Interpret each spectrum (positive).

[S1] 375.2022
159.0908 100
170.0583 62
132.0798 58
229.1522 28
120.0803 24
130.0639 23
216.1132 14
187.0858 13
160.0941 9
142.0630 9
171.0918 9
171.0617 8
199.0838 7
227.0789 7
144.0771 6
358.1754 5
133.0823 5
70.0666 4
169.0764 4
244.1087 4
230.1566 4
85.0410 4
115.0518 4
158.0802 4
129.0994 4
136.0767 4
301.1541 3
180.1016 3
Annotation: Likely formula C19H26N4O4 ([M+H]+, ion C19H27N4O4+). (p = 0.96). Observed at 210 s.
Annotated peaks: 358.1754: C19H24N3O4+ loss of NH3; 229.1522: C11H21N2O3+ loss of C8H6N2O; 227.0789: C13H11N2O2+ loss of C6H16N2O2; 187.0858: C11H11N2O+ loss of C8H16N2O3; 170.0583: C11H8NO+; 159.0908: C10H11N2+; 132.0798: C9H10N+; 130.0639: C9H8N+

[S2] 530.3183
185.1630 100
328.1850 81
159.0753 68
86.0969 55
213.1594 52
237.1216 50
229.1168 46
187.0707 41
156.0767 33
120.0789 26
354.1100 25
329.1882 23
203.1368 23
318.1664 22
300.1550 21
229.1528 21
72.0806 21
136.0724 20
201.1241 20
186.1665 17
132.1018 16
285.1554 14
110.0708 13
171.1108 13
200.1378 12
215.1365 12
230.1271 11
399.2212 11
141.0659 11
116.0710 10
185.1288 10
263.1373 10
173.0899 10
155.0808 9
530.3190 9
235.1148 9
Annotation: Likely formula C24H43N5O8 ([M+H]+, ion C24H44N5O8+). Likely class: Carboxylic acids and derivatives. (p = 0.97). Observed at 199 s.
Annotated peaks: 530.3190: C24H44N5O8+ (precursor); 399.2212: C18H31N4O6+ loss of C6H13NO2; 328.1850: C15H26N3O5+; 263.1373: C14H19N2O3+; 237.1216: C12H17N2O3+; 230.1271: C13H16N3O+; 229.1528: C11H21N2O3+; 229.1168: C10H17N2O4+; 213.1594: C11H21N2O2+; 201.1241: C12H15N3+•; 200.1378: C9H18N3O2+; 187.0707: C7H11N2O4+; 185.1630: C10H21N2O+; 171.1108: C8H15N2O2+; 159.0753: C6H11N2O3+; 156.0767: C6H10N3O2+; 155.0808: C7H11N2O2+; 141.0659: C6H9N2O2+; 132.1018: C6H14NO2+; 110.0708: C5H8N3+; 86.0969: C5H12N+; 72.0806: C4H10N+

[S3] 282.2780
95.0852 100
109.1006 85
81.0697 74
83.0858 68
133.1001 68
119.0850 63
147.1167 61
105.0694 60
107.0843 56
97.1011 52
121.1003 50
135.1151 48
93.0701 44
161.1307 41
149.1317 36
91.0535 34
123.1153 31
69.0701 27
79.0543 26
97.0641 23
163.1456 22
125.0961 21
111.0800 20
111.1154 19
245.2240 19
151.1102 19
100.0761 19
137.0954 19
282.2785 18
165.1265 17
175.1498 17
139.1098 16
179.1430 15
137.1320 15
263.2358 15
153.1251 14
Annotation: Composition C18H36NO+; not identified further. (p = 0.91). Observed at 485 s.
Annotated peaks: 282.2785: C18H36NO+ (precursor); 151.1102: C10H15O+ loss of C8H21N; 149.1317: C11H17+ loss of C7H19NO; 147.1167: C11H15+ loss of C7H21NO; 137.1320: C10H17+ loss of C8H19NO; 137.0954: C9H13O+ loss of C9H23N; 135.1151: C10H15+ loss of C8H21NO; 133.1001: C10H13+ loss of C8H23NO; 125.0961: C8H13O+ loss of C10H23N; 123.1153: C9H15+ loss of C9H21NO; 121.1003: C9H13+ loss of C9H23NO; 119.0850: C9H11+ loss of C9H25NO; 111.1154: C8H15+ loss of C10H21NO; 111.0800: C7H11O+ loss of C11H25N; 109.1006: C8H13+ loss of C10H23NO; 107.0843: C8H11+ loss of C10H25NO; 105.0694: C8H9+ loss of C10H27NO; 100.0761: C5H10NO+ loss of C13H26; 97.1011: C7H13+ loss of C11H23NO; 97.0641: C6H9O+ loss of C12H27N; 95.0852: C7H11+ loss of C11H25NO; 93.0701: C7H9+ loss of C11H27NO; 91.0535: C7H7+ loss of C11H29NO; 83.0858: C6H11+ loss of C12H25NO; 81.0697: C6H9+; 79.0543: C6H7+; 69.0701: C5H9+

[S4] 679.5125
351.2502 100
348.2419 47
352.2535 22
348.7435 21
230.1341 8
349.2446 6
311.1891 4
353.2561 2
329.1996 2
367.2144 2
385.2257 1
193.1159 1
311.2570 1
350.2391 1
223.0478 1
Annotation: [2M+Na]+ of MG 16:1, C19H36O4. This ion alone may not settle the call. (p = 0.90). Observed at 445 s.

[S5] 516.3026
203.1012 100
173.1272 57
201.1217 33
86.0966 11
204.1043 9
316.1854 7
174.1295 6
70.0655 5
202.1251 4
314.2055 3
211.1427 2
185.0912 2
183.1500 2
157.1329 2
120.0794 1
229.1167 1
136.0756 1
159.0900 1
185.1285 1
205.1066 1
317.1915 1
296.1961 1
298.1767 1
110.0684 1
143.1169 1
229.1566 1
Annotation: Likely formula C23H41N5O8 ([M+H]+, ion C23H42N5O8+). Likely class: Polypeptides. (p = 0.97). Observed at 191 s.
Annotated peaks: 316.1854: C14H26N3O5+; 203.1012: C8H15N2O4+; 201.1217: C9H17N2O3+; 173.1272: C8H17N2O2+; 86.0966: C5H12N+; 70.0655: C4H8N+

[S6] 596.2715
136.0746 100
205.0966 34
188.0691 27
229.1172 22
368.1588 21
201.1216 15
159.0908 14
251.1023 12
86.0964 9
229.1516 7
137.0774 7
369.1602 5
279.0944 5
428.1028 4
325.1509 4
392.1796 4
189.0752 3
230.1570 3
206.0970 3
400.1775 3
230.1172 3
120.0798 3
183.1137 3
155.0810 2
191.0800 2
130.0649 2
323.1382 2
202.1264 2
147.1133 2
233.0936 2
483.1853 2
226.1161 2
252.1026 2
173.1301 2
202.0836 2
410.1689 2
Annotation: Likely formula C30H37N5O8 ([M+H]+, ion C30H38N5O8+). (p = 0.95). Observed at 212 s.
Chance of each structure for C30H37N5O8 [M+H]+: CC(C)CC(N)C(=O)NC(CC(=O)O)C(=O)NC(Cc1ccc(O)cc1)C(=O)NC(Cc1c[nH]c2ccccc12)C(=O)O (in silico): 0.09; CCC(C)C(N)C(=O)NC(CC(=O)O)C(=O)NC(Cc1ccc(O)cc1)C(=O)NC(Cc1c[nH]c2ccccc12)C(=O)O (in silico): 0.03; something else: 0.88
Annotated peaks: 368.1588: C20H22N3O4+; 251.1023: C12H15N2O4+; 229.1172: C10H17N2O4+; 205.0966: C11H13N2O2+; 201.1216: C9H17N2O3+; 188.0691: C11H10NO2+; 159.0908: C10H11N2+; 136.0746: C8H10NO+; 86.0964: C5H12N+

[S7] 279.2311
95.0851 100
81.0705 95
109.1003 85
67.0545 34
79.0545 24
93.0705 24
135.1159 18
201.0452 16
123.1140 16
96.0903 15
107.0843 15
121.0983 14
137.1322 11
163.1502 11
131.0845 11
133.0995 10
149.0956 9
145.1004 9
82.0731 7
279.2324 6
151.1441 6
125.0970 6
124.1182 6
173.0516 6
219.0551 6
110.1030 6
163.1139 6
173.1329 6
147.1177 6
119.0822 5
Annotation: Composition C18H31O2+; not identified further. Likely class: Fatty Acyls. (p = 1.00). Observed at 462 s.
Annotated peaks: 279.2324: C18H31O2+ (precursor); 149.0956: C10H13O+ loss of C8H18O; 145.1004: C11H13+ loss of C7H18O2; 137.1322: C10H17+ loss of C8H14O2; 135.1159: C10H15+ loss of C8H16O2; 133.0995: C10H13+ loss of C8H18O2; 131.0845: C10H11+ loss of C8H20O2; 109.1003: C8H13+ loss of C10H18O2; 107.0843: C8H11+ loss of C10H20O2; 95.0851: C7H11+ loss of C11H20O2; 81.0705: C6H9+ loss of C12H22O2; 79.0545: C6H7+; 67.0545: C5H7+

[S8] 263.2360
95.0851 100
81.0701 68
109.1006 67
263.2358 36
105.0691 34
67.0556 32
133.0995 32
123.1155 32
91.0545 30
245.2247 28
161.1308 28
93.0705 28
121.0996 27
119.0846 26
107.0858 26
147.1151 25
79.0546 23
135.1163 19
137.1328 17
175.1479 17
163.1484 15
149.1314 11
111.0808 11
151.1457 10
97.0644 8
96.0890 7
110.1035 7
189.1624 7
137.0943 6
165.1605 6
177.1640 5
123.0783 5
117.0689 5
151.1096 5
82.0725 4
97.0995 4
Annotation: Composition C18H31O+; not identified further. Likely class: Fatty Acyls. (p = 1.00). Observed at 457 s.
Annotated peaks: 263.2358: C18H31O+ (precursor); 245.2247: C18H29+ loss of H2O; 189.1624: C14H21+ loss of C4H10O; 175.1479: C13H19+ loss of C5H12O; 161.1308: C12H17+ loss of C6H14O; 149.1314: C11H17+ loss of C7H14O; 147.1151: C11H15+ loss of C7H16O; 137.0943: C9H13O+ loss of C9H18; 135.1163: C10H15+ loss of C8H16O; 133.0995: C10H13+ loss of C8H18O; 123.1155: C9H15+ loss of C9H16O; 121.0996: C9H13+ loss of C9H18O; 119.0846: C9H11+ loss of C9H20O; 117.0689: C9H9+ loss of C9H22O; 111.0808: C7H11O+ loss of C11H20; 109.1006: C8H13+ loss of C10H18O; 107.0858: C8H11+ loss of C10H20O; 105.0691: C8H9+ loss of C10H22O; 97.0995: C7H13+ loss of C11H18O; 97.0644: C6H9O+ loss of C12H22; 95.0851: C7H11+ loss of C11H20O; 91.0545: C7H7+ loss of C11H24O; 81.0701: C6H9+ loss of C12H22O; 79.0546: C6H7+ loss of C12H24O

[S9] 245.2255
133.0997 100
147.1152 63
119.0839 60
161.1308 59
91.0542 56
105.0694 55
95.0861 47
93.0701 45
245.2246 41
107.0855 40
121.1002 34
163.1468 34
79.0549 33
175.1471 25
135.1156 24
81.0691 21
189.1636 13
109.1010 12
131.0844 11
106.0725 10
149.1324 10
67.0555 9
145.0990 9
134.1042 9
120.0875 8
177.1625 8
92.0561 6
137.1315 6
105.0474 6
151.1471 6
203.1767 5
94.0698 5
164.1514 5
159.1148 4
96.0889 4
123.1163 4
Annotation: Composition C18H29+; not identified further. (p = 1.00). Observed at 458 s.
Annotated peaks: 245.2246: C18H29+ (precursor); 189.1636: C14H21+ loss of C4H8; 177.1625: C13H21+ loss of C5H8; 175.1471: C13H19+ loss of C5H10; 163.1468: C12H19+ loss of C6H10; 161.1308: C12H17+ loss of C6H12; 151.1471: C11H19+ loss of C7H10; 149.1324: C11H17+ loss of C7H12; 147.1152: C11H15+ loss of C7H14; 137.1315: C10H17+ loss of C8H12; 135.1156: C10H15+ loss of C8H14; 133.0997: C10H13+ loss of C8H16; 131.0844: C10H11+ loss of C8H18; 121.1002: C9H13+ loss of C9H16; 119.0839: C9H11+ loss of C9H18; 109.1010: C8H13+ loss of C10H16; 107.0855: C8H11+ loss of C10H18; 105.0694: C8H9+ loss of C10H20; 93.0701: C7H9+ loss of C11H20; 91.0542: C7H7+ loss of C11H22; 81.0691: C6H9+ loss of C12H20

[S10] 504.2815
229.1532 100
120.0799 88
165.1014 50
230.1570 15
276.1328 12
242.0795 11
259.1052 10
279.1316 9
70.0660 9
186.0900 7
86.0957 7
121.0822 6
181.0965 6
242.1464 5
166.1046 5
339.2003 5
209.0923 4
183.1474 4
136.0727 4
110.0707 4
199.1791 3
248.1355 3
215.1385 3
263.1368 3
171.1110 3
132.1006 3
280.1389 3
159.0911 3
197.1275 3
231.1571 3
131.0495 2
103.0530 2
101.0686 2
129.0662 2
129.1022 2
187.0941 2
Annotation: Likely formula C25H37N5O6 ([M+H]+, ion C25H38N5O6+). (p = 0.99). Observed at 195 s.
Annotated peaks: 339.2003: C16H27N4O4+ loss of C9H11NO2; 279.1316: C14H19N2O4+; 276.1328: C14H18N3O3+; 259.1052: C14H15N2O3+; 242.0795: C14H12NO3+; 229.1532: C11H21N2O3+; 186.0900: C12H12NO+; 181.0965: C9H13N2O2+; 165.1014: C9H13N2O+; 86.0957: C5H12N+

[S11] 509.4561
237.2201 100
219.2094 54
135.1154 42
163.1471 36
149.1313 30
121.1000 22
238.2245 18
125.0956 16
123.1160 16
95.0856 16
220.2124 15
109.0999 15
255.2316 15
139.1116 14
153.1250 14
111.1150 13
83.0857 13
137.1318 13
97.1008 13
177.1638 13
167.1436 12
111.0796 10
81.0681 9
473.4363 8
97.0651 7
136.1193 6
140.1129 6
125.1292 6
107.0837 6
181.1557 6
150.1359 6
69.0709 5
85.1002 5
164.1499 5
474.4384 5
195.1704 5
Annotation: Composition C32H61O4+; not identified further. Likely class: Fatty Acyls. (p = 1.00). Observed at 474 s.
Annotated peaks: 255.2316: C16H31O2+; 237.2201: C16H29O+; 219.2094: C16H27+; 177.1638: C13H21+; 163.1471: C12H19+; 149.1313: C11H17+; 139.1116: C9H15O+; 137.1318: C10H17+; 135.1154: C10H15+; 125.0956: C8H13O+; 123.1160: C9H15+; 121.1000: C9H13+; 111.0796: C7H11O+; 109.0999: C8H13+; 97.1008: C7H13+; 97.0651: C6H9O+; 95.0856: C7H11+; 85.1002: C6H13+; 83.0857: C6H11+

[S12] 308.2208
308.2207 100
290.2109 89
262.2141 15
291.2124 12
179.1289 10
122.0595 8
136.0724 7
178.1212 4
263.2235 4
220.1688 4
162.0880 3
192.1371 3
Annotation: Likely formula C18H29NO3 ([M+H]+, ion C18H30NO3+). (p = 0.97). Observed at 253 s.
Chance of each structure for C18H29NO3 [M+H]+: 1-hydroxy-12-(5-hydroxy-6-methylpyridin-2-yl)dodecan-6-one, Cc1nc(CCCCCCC(=O)CCCCCO)ccc1O: 0.06; 12-(4-hydroxyanilino)dodecanoic acid, O=C(O)CCCCCCCCCCCNc1ccc(O)cc1: 0.04; O=C(O)CC1(CN2CC3(CCCCC3)CC2=O)CCCCC1: 0.03; something else: 0.87
Annotated peaks: 308.2207: C18H30NO3+ (precursor); 290.2109: C18H28NO2+ loss of H2O; 262.2141: C17H28NO+ loss of CH2O2; 220.1688: C14H22NO+ loss of C4H8O2; 179.1289: C11H17NO+•; 178.1212: C11H16NO+ loss of C7H14O2; 122.0595: C7H8NO+ loss of C11H22O2

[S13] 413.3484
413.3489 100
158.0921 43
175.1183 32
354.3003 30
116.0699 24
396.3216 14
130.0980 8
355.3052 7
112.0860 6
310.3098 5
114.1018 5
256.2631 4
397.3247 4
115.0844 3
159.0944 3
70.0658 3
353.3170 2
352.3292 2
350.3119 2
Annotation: C16:0 N-Acyl Arginine, C22H44N4O3, [M+H]+, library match (level 2). SMILES C(=O)(O)C(CCCN=C(N)N)NC(=O)CCCCCCCCCCCCCCC Chain isomers are possible. Observed at 379 s.
Annotated peaks: 413.3489: C22H45N4O3+ (precursor); 396.3216: C22H42N3O3+ loss of NH3; 354.3003: C21H40NO3+ loss of CH5N3; 352.3292: C21H42N3O+ loss of CH3NO2; 310.3098: C20H40NO+ loss of C2H5N3O2; 256.2631: C16H34NO+ loss of C6H11N3O2; 175.1183: C6H15N4O2+; 158.0921: C6H12N3O2+; 116.0699: C5H10NO2+; 114.1018: C5H12N3+; 112.0860: C5H10N3+

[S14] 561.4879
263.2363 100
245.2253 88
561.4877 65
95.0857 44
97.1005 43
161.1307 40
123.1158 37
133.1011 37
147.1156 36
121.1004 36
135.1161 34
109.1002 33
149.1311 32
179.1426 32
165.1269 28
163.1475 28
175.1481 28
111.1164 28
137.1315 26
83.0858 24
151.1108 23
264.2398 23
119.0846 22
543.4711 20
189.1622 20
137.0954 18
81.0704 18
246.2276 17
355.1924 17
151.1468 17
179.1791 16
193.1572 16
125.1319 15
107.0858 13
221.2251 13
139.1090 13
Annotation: Composition C36H65O4+; not identified further. Likely class: Fatty Acyls. (p = 1.00). Observed at 485 s.
Annotated peaks: 561.4877: C36H65O4+ (precursor); 543.4711: C36H63O3+ loss of H2O; 263.2363: C18H31O+; 245.2253: C18H29+; 221.2251: C16H29+; 193.1572: C13H21O+; 189.1622: C14H21+; 179.1791: C13H23+; 179.1426: C12H19O+; 175.1481: C13H19+; 165.1269: C11H17O+; 163.1475: C12H19+; 161.1307: C12H17+; 151.1468: C11H19+; 151.1108: C10H15O+; 149.1311: C11H17+; 147.1156: C11H15+; 137.1315: C10H17+; 137.0954: C9H13O+; 135.1161: C10H15+; 133.1011: C10H13+; 125.1319: C9H17+; 123.1158: C9H15+; 121.1004: C9H13+; 119.0846: C9H11+; 111.1164: C8H15+; 109.1002: C8H13+; 107.0858: C8H11+; 97.1005: C7H13+; 95.0857: C7H11+; 83.0858: C6H11+; 81.0704: C6H9+

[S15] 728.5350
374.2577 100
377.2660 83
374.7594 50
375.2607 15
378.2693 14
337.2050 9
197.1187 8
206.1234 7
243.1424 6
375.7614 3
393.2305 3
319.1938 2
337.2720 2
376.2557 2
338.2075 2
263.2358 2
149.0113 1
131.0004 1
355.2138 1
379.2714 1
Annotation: Unknown. Observed at 458 s.

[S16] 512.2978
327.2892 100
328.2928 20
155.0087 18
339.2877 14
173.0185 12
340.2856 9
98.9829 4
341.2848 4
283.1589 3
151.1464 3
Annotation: Composition C23H47NO9P+; not identified further. Likely class: Glycerophospholipids. (p = 1.00). Observed at 400 s.
Annotated peaks: 339.2877: C21H39O3+ loss of C2H8NO6P; 327.2892: C20H39O3+ loss of C3H8NO6P; 155.0087: C3H8O5P+; 98.9829: H4O4P+

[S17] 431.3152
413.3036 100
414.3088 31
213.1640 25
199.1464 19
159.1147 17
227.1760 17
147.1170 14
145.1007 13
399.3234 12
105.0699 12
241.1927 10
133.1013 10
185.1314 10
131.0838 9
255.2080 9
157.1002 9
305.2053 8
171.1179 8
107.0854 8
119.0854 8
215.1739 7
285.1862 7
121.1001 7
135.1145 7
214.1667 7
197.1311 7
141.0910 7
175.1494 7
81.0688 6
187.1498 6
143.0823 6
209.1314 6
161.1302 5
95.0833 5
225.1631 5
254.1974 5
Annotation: Likely formula C27H46O6 ([M+H-2H2O]+, ion C27H43O4+). Likely class: Steroids and steroid derivatives. (p = 0.70). Observed at 280 s.
Chance of each structure: CC(CCCC(C)(O)C(=O)O)C1CCC2C3C(O)CC4CC(O)CCC4(C)C3CC(O)C12C as [M+H-2H2O]+: 0.08; CC(=CCCC(C)C1CCC2C3C(O)CC4CC(O)CCC4(C)C3CC(O)C12C)C(=O)O as [M+H-H2O]+: 0.04; CC(CCC(O)C(C)C(=O)O)C1CCC2C3C(O)CC4CC(O)CCC4(C)C3CC(O)C12C as [M+H-2H2O]+: 0.03; something else: 0.85
Annotated peaks: 413.3036: C27H41O3+ loss of H2O; 255.2080: C19H27+ loss of C8H16O4; 241.1927: C18H25+ loss of C9H18O4; 225.1631: C17H21+; 209.1314: C16H17+; 199.1464: C15H19+; 197.1311: C15H17+; 185.1314: C14H17+; 157.1002: C12H13+; 147.1170: C11H15+; 145.1007: C11H13+; 141.0910: C8H13O2+; 133.1013: C10H13+; 131.0838: C10H11+; 121.1001: C9H13+; 119.0854: C9H11+; 107.0854: C8H11+; 105.0699: C8H9+; 81.0688: C6H9+

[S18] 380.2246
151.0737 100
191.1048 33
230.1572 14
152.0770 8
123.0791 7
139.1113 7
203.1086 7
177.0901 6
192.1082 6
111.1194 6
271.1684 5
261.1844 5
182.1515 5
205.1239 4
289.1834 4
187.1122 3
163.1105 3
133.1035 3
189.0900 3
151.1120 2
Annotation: Likely formula C21H33NO3S ([M+H]+, ion C21H34NO3S+). Likely class: Benzopyrans. (p = 0.91). Observed at 338 s.
Chance of each structure for C21H33NO3S [M+H]+: CSCCNC(=O)C(C)CCCC1(C)CCc2cc(O)c(C)c(C)c2O1 (in silico): 0.20; something else: 0.80
Annotated peaks: 271.1684: C18H23O2+ loss of C3H11NOS; 261.1844: C17H25O2+ loss of C4H9NOS; 230.1572: C12H24NOS+ loss of C9H10O2; 203.1086: C10H19O2S+ loss of C11H15NO; 191.1048: C12H15O2+ loss of C9H19NOS; 177.0901: C11H13O2+; 151.0737: C9H11O2+; 139.1113: C9H15O+; 123.0791: C8H11O+

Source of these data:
Organism: Mus musculus
Mass spectrometer: impact
Method: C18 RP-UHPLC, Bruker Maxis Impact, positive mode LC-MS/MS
